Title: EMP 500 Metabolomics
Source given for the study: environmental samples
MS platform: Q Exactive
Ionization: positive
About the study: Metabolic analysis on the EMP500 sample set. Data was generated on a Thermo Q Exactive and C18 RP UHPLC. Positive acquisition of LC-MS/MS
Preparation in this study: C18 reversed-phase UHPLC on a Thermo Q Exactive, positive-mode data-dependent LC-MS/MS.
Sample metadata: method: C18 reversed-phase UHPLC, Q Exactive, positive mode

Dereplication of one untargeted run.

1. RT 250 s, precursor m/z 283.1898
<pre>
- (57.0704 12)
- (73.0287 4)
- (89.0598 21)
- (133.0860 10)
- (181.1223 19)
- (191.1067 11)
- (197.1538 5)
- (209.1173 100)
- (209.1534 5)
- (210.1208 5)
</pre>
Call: C16H27O4+; most likely C16H26O4 as [M+H]+. No structure assigned. (p = 0.95).
Peak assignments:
  209.1534: C13H21O2+ loss of C3H6O2
  209.1173: C12H17O3+ loss of C4H10O
  197.1538: C12H21O2+ loss of C4H6O2
  181.1223: C11H17O2+
  57.0704: C4H9+

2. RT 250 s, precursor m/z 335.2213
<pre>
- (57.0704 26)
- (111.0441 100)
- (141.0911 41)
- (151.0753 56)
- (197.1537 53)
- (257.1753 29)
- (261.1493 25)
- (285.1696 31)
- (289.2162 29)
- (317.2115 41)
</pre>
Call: Composition C20H31O4+; not identified further. (p = 1.00).
Peak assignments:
  317.2115: C20H29O3+ loss of H2O
  289.2162: C19H29O2+ loss of CH2O2
  261.1493: C16H21O3+ loss of C4H10O
  257.1753: C14H25O4+ loss of C6H6
  197.1537: C12H21O2+
  151.0753: C9H11O2+
  141.0911: C8H13O2+
  111.0441: C6H7O2+
  57.0704: C4H9+

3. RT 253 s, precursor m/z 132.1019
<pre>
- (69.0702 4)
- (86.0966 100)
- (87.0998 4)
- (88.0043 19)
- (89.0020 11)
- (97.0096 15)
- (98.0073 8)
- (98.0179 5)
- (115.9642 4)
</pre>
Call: C6H14NO2+; most likely C6H13NO2 as [M+H]+. No structure assigned. Class: Carboxylic acids and derivatives. (p = 1.00).
Chance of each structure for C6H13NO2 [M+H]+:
  Leucine, CC(C)CC(N)C(=O)O 13%
  Isoleucine, CCC(C)C(N)C(=O)O 6%
  Norleucine, CCCCC(N)C(=O)O 4%
  other 77%
Peak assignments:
  86.0966: C5H12N+ loss of CH2O2
  69.0702: C5H9+ loss of CH5NO2

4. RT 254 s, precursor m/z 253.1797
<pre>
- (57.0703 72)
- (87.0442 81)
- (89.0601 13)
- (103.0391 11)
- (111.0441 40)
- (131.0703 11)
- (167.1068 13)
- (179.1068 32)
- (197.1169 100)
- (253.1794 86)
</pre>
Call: C15H25O3+; most likely C15H24O3 as [M+H]+. No structure assigned. (p = 0.90).
Peak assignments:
  253.1794: C15H25O3+ precursor
  197.1169: C11H17O3+ loss of C4H8
  179.1068: C11H15O2+ loss of C4H10O
  167.1068: C10H15O2+ loss of C5H10O
  131.0703: C6H11O3+
  111.0441: C6H7O2+
  103.0391: C4H7O3+
  87.0442: C4H7O2+
  57.0703: C4H9+

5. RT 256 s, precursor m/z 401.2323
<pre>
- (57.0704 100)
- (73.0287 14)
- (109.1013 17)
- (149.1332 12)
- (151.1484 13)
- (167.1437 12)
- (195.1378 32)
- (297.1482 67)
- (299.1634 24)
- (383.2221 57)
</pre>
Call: Composition C24H33O5+; not identified further. (p = 0.97).
Peak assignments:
  383.2221: C24H31O4+ loss of H2O
  299.1634: C19H23O3+
  297.1482: C19H21O3+
  195.1378: C12H19O2+
  167.1437: C11H19O+
  151.1484: C11H19+
  149.1332: C11H17+
  109.1013: C8H13+
  73.0287: C3H5O2+
  57.0704: C4H9+

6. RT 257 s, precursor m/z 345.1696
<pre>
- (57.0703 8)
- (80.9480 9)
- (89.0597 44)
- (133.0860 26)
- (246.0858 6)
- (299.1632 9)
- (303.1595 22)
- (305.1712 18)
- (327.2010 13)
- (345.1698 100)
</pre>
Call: Composition C20H25O5+; not identified further. (p = 0.97).
Peak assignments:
  345.1698: C20H25O5+ precursor
  303.1595: C18H23O4+ loss of C2H2O
  299.1632: C19H23O3+ loss of CH2O2
  57.0703: C4H9+

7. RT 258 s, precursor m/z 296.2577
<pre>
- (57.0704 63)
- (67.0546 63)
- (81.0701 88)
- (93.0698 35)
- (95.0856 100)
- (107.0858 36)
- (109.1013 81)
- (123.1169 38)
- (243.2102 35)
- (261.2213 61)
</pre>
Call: Composition C18H34NO2+; not identified further. (p = 1.00).
Peak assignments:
  261.2213: C18H29O+ loss of H2O + NH3
  243.2102: C18H27+ loss of 2 H2O + NH3
  123.1169: C9H15+
  109.1013: C8H13+
  107.0858: C8H11+
  95.0856: C7H11+
  93.0698: C7H9+
  81.0701: C6H9+
  67.0546: C5H7+
  57.0704: C4H9+

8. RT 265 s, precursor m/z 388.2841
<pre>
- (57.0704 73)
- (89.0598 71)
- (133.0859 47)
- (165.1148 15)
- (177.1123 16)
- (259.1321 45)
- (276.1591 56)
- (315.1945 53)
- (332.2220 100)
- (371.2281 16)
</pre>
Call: C24H38NO3+; most likely C24H37NO3 as [M+H]+. No structure assigned. (p = 0.95).
Peak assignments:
  332.2220: C20H30NO3+ loss of C4H8
  315.1945: C20H27O3+ loss of C4H11N
  276.1591: C16H22NO3+
  259.1321: C16H19O3+
  165.1148: C10H15NO+•
  57.0704: C4H9+

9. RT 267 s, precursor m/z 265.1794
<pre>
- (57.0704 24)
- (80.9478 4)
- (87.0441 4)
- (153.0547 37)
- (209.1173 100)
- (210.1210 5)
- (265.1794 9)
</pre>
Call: Composition C16H25O3+; not identified further. Class: Benzene and substituted derivatives. (p = 1.00).
Peak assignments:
  265.1794: C16H25O3+ precursor
  209.1173: C12H17O3+ loss of C4H8
  153.0547: C8H9O3+
  57.0704: C4H9+

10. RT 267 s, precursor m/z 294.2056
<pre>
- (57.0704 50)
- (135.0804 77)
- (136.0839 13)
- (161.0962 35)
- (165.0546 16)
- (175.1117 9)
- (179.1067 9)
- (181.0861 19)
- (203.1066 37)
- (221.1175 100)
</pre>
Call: C17H28NO3+; most likely C17H24O3 as [M+NH4]+. No structure assigned. (p = 0.87).
Peak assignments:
  221.1175: C13H17O3+ loss of C4H11N
  181.0861: C10H13O3+
  179.1067: C11H15O2+
  175.1117: C12H15O+
  165.0546: C9H9O3+
  161.0962: C11H13O+
  135.0804: C9H11O+
  57.0704: C4H9+

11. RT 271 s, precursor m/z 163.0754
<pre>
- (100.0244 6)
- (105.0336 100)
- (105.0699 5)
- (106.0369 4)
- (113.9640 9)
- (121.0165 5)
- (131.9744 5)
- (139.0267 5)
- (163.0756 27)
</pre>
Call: Composition C10H11O2+; not identified further. (p = 0.94).
Chance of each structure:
  3-hydroxypropyl benzoate, O=C(OCCCO)c1ccccc1 as [M+H-H2O]+ 5%
  Benzoylacetone, CC(=O)CC(=O)c1ccccc1 as [M+H]+ 5%
  Allyl benzoate, C=CCOC(=O)c1ccccc1 as [M+H]+ 4%
  other 86%
Peak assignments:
  163.0756: C10H11O2+ precursor
  105.0699: C8H9+ loss of C2H2O2
  105.0336: C7H5O+ loss of C3H6O

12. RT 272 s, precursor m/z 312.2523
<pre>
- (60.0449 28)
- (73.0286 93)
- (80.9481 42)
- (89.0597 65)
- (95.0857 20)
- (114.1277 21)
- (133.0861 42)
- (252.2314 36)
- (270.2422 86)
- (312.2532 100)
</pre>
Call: Composition C18H34NO3+; not identified further. (p = 0.95).
Peak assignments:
  312.2532: C18H34NO3+ precursor
  270.2422: C16H32NO2+ loss of C2H2O
  252.2314: C16H30NO+ loss of C2H4O2
  114.1277: C7H16N+
  95.0857: C7H11+
  73.0286: C3H5O2+
  60.0449: C2H6NO+

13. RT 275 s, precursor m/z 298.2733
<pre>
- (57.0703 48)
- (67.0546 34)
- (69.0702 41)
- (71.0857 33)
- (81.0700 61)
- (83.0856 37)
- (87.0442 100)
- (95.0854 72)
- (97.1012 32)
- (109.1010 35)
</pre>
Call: Composition C18H36NO2+; not identified further. (p = 1.00).
Peak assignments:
  109.1010: C8H13+
  97.1012: C7H13+
  95.0854: C7H11+
  87.0442: C4H7O2+
  83.0856: C6H11+
  81.0700: C6H9+
  71.0857: C5H11+
  69.0702: C5H9+
  67.0546: C5H7+
  57.0703: C4H9+

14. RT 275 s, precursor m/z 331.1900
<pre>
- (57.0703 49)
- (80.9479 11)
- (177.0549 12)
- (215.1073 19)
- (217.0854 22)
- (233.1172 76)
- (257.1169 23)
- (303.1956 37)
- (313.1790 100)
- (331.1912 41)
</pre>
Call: Composition C20H27O4+; not identified further. (p = 1.00).
Peak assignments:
  331.1912: C20H27O4+ precursor
  313.1790: C20H25O3+ loss of H2O
  303.1956: C19H27O3+ loss of CO
  257.1169: C16H17O3+ loss of C4H10O
  233.1172: C14H17O3+ loss of C6H10O
  217.0854: C13H13O3+
  215.1073: C14H15O2+
  177.0549: C10H9O3+
  57.0703: C4H9+

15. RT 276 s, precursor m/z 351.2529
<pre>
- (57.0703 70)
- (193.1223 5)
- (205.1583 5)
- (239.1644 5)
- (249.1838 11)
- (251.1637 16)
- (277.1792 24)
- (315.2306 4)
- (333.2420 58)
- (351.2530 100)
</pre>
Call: Composition C21H35O4+; not identified further. (p = 1.00).
Peak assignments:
  351.2530: C21H35O4+ precursor
  333.2420: C21H33O3+ loss of H2O
  315.2306: C21H31O2+ loss of 2 H2O
  277.1792: C17H25O3+ loss of C4H10O
  251.1637: C15H23O3+
  249.1838: C16H25O2+
  239.1644: C14H23O3+
  205.1583: C14H21O+
  193.1223: C12H17O2+
  57.0703: C4H9+

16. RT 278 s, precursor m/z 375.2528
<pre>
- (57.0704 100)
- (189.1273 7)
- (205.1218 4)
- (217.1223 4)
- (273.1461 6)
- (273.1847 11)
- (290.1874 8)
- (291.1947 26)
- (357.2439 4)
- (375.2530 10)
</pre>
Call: Composition C23H35O4+; not identified further. (p = 0.99).
Peak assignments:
  375.2530: C23H35O4+ precursor
  291.1947: C18H27O3+ loss of C5H8O
  273.1847: C18H25O2+
  189.1273: C13H17O+
  57.0704: C4H9+

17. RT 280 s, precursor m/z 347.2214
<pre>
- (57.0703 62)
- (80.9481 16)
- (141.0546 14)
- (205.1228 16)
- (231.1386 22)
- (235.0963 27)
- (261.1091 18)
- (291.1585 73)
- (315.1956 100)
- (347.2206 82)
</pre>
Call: C21H31O4+; most likely C21H30O4 as [M+H]+. No structure assigned. (p = 0.95).
Peak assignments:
  347.2206: C21H31O4+ precursor
  315.1956: C20H27O3+ loss of CH4O
  291.1585: C17H23O4+ loss of C4H8
  235.0963: C13H15O4+
  231.1386: C15H19O2+
  205.1228: C13H17O2+
  141.0546: C7H9O3+
  57.0703: C4H9+

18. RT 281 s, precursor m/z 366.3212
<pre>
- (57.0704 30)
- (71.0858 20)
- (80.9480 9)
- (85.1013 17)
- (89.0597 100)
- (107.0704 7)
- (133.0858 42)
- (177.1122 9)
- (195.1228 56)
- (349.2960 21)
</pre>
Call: C19H44NO5+; most likely C19H40O5 as [M+NH4]+. No structure assigned. Class: Organooxygen compounds. (p = 0.97).
Chance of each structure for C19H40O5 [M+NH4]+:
  2-[2-[2-(2-undecoxyethoxy)ethoxy]ethoxy]ethanol, CCCCCCCCCCCOCCOCCOCCOCCO 49%
  other 51%
Peak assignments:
  349.2960: C19H41O5+ loss of NH3
  195.1228: C8H19O5+
  107.0704: C4H11O3+
  85.1013: C6H13+
  71.0858: C5H11+
  57.0704: C4H9+

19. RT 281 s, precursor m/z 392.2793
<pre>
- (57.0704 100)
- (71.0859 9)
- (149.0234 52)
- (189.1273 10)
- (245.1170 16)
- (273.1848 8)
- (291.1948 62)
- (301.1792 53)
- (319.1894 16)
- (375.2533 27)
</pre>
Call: C23H38NO4+; most likely C23H34O4 as [M+NH4]+. No structure assigned. (p = 0.90).
Peak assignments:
  375.2533: C23H35O4+ loss of NH3
  319.1894: C19H27O4+ loss of C4H11N
  291.1948: C18H27O3+
  273.1848: C18H25O2+
  189.1273: C13H17O+
  149.0234: C8H5O3+
  71.0859: C5H11+
  57.0704: C4H9+

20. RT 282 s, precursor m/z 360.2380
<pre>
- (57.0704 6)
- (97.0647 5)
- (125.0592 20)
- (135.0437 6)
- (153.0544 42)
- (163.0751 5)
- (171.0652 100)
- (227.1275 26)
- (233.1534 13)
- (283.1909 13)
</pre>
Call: C18H34NO6+; most likely C18H30O6 as [M+NH4]+. No structure assigned. (p = 0.96).
Peak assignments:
  283.1909: C16H27O4+ loss of C2H7NO2
  233.1534: C15H21O2+
  227.1275: C12H19O4+
  171.0652: C8H11O4+
  163.0751: C10H11O2+
  153.0544: C8H9O3+
  135.0437: C8H7O2+
  125.0592: C7H9O2+
  97.0647: C6H9O+
  57.0704: C4H9+

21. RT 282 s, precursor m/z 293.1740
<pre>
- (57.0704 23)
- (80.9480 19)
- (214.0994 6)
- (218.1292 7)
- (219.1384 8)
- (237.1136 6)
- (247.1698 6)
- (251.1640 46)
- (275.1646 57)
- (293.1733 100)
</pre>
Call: C17H25O4+; most likely C17H24O4 as [M+H]+. No structure assigned. (p = 0.92).
Chance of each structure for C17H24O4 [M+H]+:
  (2,6-ditert-butyl-3-formyl-4-hydroxyphenyl) acetate, CC(=O)Oc1c(C(C)(C)C)cc(O)c(C=O)c1C(C)(C)C 16%
  3-(3,5-ditert-butyl-2,4-dihydroxyphenyl)prop-2-enoic acid, CC(C)(C)c1cc(C=CC(=O)O)c(O)c(C(C)(C)C)c1O 4%
  other 80%
Peak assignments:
  293.1733: C17H25O4+ precursor
  275.1646: C17H23O3+ loss of H2O
  251.1640: C15H23O3+ loss of C2H2O
  247.1698: C16H23O2+ loss of CH2O2
  237.1136: C13H17O4+ loss of C4H8
  219.1384: C14H19O2+ loss of C3H6O2
  218.1292: C14H18O2+•
  57.0704: C4H9+

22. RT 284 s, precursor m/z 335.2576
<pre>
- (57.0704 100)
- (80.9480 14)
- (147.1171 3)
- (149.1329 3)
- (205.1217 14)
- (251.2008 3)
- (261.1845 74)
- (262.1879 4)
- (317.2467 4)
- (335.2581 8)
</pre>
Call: Composition C21H35O3+; not identified further. (p = 1.00).
Peak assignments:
  335.2581: C21H35O3+ precursor
  317.2467: C21H33O2+ loss of H2O
  261.1845: C17H25O2+ loss of C4H10O
  205.1217: C13H17O2+
  57.0704: C4H9+

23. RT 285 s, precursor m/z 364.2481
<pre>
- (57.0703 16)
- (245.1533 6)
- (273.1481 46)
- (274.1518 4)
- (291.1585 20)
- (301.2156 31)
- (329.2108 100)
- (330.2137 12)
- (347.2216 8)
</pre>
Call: C21H34NO4+; most likely C21H30O4 as [M+NH4]+. No structure assigned. (p = 0.99).
Peak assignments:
  347.2216: C21H31O4+ loss of NH3
  329.2108: C21H29O3+ loss of H2O + NH3
  301.2156: C20H29O2+ loss of CH5NO2
  291.1585: C17H23O4+ loss of C4H11N
  245.1533: C16H21O2+
  57.0703: C4H9+

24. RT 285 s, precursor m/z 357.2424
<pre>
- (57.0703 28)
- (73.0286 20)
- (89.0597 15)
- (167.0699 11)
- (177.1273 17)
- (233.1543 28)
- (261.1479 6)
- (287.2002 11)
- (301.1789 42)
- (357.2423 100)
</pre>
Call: Composition C23H33O3+; not identified further. (p = 0.99).
Peak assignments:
  357.2423: C23H33O3+ precursor
  301.1789: C19H25O3+ loss of C4H8
  287.2002: C19H27O2+ loss of C4H6O
  261.1479: C16H21O3+ loss of C7H12
  233.1543: C15H21O2+
  177.1273: C12H17O+
  167.0699: C9H11O3+
  73.0286: C3H5O2+
  57.0703: C4H9+

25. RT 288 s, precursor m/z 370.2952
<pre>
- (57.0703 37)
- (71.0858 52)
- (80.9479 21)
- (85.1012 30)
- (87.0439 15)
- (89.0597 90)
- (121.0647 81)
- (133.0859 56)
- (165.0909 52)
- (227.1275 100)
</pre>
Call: C21H40NO4+; most likely C21H36O4 as [M+NH4]+. No structure assigned. Class: Phenol ethers. (p = 0.97).
Chance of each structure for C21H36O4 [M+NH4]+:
  CCCCCCC(C)(C)c1ccc(OCCOCCOCCO)cc1 30%
  other 70%
Peak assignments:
  227.1275: C12H19O4+
  165.0909: C10H13O2+
  121.0647: C8H9O+
  87.0439: C4H7O2+
  85.1012: C6H13+
  71.0858: C5H11+
  57.0703: C4H9+

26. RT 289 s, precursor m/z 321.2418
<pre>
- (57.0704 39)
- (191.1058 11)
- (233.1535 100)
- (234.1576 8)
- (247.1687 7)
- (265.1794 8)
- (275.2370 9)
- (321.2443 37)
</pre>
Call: Composition C20H33O3+; not identified further. (p = 1.00).
Peak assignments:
  321.2443: C20H33O3+ precursor
  275.2370: C19H31O+ loss of CH2O2
  265.1794: C16H25O3+ loss of C4H8
  247.1687: C16H23O2+ loss of C4H10O
  233.1535: C15H21O2+ loss of C5H12O
  191.1058: C12H15O2+
  57.0704: C4H9+

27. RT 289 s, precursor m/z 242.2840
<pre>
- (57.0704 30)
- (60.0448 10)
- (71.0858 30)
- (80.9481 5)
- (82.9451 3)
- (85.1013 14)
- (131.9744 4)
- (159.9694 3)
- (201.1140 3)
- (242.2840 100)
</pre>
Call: Composition C16H36N+; not identified further. Class: Organonitrogen compounds. (p = 1.00).
Peak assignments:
  242.2840: C16H36N+ precursor
  85.1013: C6H13+
  71.0858: C5H11+
  57.0704: C4H9+

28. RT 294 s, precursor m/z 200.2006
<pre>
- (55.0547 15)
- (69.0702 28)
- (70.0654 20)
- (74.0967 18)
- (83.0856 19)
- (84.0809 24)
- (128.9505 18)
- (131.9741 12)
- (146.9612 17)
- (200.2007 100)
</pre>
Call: C12H26NO+; most likely C12H25NO as [M+H]+. No structure assigned. (p = 0.92).
Peak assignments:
  200.2007: C12H26NO+ precursor
  84.0809: C5H10N+
  83.0856: C6H11+
  74.0967: C4H12N+
  70.0654: C4H8N+
  69.0702: C5H9+
  55.0547: C4H7+

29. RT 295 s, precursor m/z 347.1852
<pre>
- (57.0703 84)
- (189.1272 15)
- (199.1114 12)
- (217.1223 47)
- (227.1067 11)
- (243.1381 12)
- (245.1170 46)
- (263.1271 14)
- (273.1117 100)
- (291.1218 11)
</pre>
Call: Composition C20H27O5+; not identified further. (p = 1.00).
Peak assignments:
  291.1218: C16H19O5+ loss of C4H8
  273.1117: C16H17O4+ loss of C4H10O
  263.1271: C15H19O4+ loss of C5H8O
  245.1170: C15H17O3+
  243.1381: C16H19O2+
  227.1067: C15H15O2+
  217.1223: C14H17O2+
  199.1114: C14H15O+
  189.1272: C13H17O+
  57.0703: C4H9+

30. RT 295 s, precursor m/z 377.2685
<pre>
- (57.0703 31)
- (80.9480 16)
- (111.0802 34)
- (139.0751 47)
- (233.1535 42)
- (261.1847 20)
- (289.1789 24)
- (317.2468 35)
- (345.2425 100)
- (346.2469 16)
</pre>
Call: C23H37O4+; most likely C23H36O4 as [M+H]+. No structure assigned. (p = 0.99).
Peak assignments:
  345.2425: C22H33O3+ loss of CH4O
  317.2468: C21H33O2+ loss of C2H4O2
  289.1789: C18H25O3+ loss of C5H12O
  261.1847: C17H25O2+
  233.1535: C15H21O2+
  139.0751: C8H11O2+
  111.0802: C7H11O+
  57.0703: C4H9+

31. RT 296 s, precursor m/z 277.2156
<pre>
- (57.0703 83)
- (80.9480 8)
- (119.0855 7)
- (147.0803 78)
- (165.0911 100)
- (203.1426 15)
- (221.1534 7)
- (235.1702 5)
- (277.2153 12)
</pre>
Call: Composition C18H29O2+; not identified further. (p = 0.99).
Peak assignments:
  277.2153: C18H29O2+ precursor
  235.1702: C15H23O2+ loss of C3H6
  221.1534: C14H21O2+ loss of C4H8
  203.1426: C14H19O+ loss of C4H10O
  165.0911: C10H13O2+
  147.0803: C10H11O+
  119.0855: C9H11+
  57.0703: C4H9+

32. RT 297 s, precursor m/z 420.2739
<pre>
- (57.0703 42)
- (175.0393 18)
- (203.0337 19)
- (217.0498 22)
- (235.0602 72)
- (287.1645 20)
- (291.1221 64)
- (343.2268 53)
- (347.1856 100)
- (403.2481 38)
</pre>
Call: C24H38NO5+; most likely C24H34O5 as [M+NH4]+. No structure assigned. (p = 0.99).
Peak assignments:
  403.2481: C24H35O5+ loss of NH3
  347.1856: C20H27O5+ loss of C4H11N
  343.2268: C22H31O3+ loss of C2H7NO2
  291.1221: C16H19O5+
  287.1645: C18H23O3+
  235.0602: C12H11O5+
  217.0498: C12H9O4+
  203.0337: C11H7O4+
  175.0393: C10H7O3+
  57.0703: C4H9+

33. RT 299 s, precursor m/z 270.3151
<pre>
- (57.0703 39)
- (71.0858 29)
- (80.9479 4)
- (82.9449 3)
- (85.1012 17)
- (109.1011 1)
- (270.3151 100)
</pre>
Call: Composition C18H40N+; not identified further. Class: Organonitrogen compounds. (p = 1.00).
Peak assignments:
  270.3151: C18H40N+ precursor
  85.1012: C6H13+
  71.0858: C5H11+
  57.0703: C4H9+

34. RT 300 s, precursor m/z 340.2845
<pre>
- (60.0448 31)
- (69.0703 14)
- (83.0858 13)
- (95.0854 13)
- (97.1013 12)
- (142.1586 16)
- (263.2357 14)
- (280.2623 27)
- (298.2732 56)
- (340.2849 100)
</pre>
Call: C20H38NO3+; most likely C20H37NO3 as [M+H]+. No structure assigned. Class: Fatty Acyls. (p = 0.79).
Peak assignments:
  340.2849: C20H38NO3+ precursor
  298.2732: C18H36NO2+ loss of C2H2O
  280.2623: C18H34NO+ loss of C2H4O2
  263.2357: C18H31O+ loss of C2H7NO2
  142.1586: C9H20N+
  97.1013: C7H13+
  95.0854: C7H11+
  83.0858: C6H11+
  69.0703: C5H9+
  60.0448: C2H6NO+

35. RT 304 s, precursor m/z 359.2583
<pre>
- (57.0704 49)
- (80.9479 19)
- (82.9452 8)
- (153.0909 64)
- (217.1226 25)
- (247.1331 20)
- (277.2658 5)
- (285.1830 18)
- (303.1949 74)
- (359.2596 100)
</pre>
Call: C23H35O3+; most likely C23H34O3 as [M+H]+. No structure assigned. (p = 0.95).
Peak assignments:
  359.2596: C23H35O3+ precursor
  303.1949: C19H27O3+ loss of C4H8
  247.1331: C15H19O3+
  217.1226: C14H17O2+
  153.0909: C9H13O2+
  57.0704: C4H9+

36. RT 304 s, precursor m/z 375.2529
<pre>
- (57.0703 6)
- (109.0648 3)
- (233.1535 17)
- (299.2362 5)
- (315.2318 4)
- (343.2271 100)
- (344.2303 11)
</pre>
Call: C23H35O4+; most likely C23H34O4 as [M+H]+. No structure assigned. Class: Organooxygen compounds. (p = 0.97).
Chance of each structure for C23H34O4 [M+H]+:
  COC(=O)C1CCCCC1C(=O)c1cc(C(C)(C)C)c(O)c(C(C)(C)C)c1 (in silico) 10%
  other 90%
Peak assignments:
  343.2271: C22H31O3+ loss of CH4O
  299.2362: C21H31O+ loss of C2H4O3
  233.1535: C15H21O2+
  57.0703: C4H9+

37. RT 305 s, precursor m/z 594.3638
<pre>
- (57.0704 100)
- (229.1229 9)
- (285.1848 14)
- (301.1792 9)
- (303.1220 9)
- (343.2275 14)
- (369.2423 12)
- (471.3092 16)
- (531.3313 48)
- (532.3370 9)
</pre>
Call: C32H52NO9+; most likely C32H48O9 as [M+NH4]+. No structure assigned. (p = 0.97).
Peak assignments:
  531.3313: C31H47O7+ loss of CH5NO2
  471.3092: C29H43O5+
  369.2423: C24H33O3+
  343.2275: C22H31O3+
  303.1220: C17H19O5+
  301.1792: C19H25O3+
  285.1848: C19H25O2+
  229.1229: C15H17O2+
  57.0704: C4H9+

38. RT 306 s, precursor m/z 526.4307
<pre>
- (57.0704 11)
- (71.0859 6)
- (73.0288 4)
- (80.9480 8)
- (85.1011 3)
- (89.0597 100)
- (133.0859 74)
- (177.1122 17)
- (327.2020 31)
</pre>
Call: C27H60NO8+; most likely C27H56O8 as [M+NH4]+. No structure assigned. Class: Organooxygen compounds. (p = 0.97).
Chance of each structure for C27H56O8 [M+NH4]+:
  CCCCCCCCCCCCCOCCOCCOCCOCCOCCOCCOCCO 19%
  CCCCCCCCCCCC(C)OCCOCCOCCOCCOCCOCCOCCO (in silico) 10%
  other 71%
Peak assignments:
  327.2020: C14H31O8+
  71.0859: C5H11+
  57.0704: C4H9+
